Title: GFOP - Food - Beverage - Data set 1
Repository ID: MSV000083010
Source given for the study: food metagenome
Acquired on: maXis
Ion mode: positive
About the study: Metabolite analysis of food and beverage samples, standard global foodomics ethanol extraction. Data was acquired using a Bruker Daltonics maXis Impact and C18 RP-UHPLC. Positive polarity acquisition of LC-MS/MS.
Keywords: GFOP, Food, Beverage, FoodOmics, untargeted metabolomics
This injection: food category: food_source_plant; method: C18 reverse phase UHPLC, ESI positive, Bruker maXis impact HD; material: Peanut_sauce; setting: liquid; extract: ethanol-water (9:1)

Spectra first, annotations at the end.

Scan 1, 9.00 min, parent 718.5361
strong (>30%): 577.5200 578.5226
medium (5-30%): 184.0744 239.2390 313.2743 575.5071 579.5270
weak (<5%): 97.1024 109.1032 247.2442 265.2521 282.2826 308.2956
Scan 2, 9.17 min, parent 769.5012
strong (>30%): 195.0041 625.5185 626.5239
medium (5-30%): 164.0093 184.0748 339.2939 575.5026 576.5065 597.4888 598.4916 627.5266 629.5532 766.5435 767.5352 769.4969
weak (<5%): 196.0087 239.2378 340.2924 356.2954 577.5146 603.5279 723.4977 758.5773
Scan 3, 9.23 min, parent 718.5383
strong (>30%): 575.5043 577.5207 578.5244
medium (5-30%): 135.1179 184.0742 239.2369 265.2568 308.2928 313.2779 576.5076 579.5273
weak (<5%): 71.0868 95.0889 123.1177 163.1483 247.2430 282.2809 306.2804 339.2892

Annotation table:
1 (718.5361): The ion is C39H77NO8P+.
2 (769.5012): Ion C40H75NaO10P+, likely [M+Na]+ of C40H75O10P; structure open.
3 (718.5383): The ion is C39H77NO8P+. Class: Glycerophospholipids.
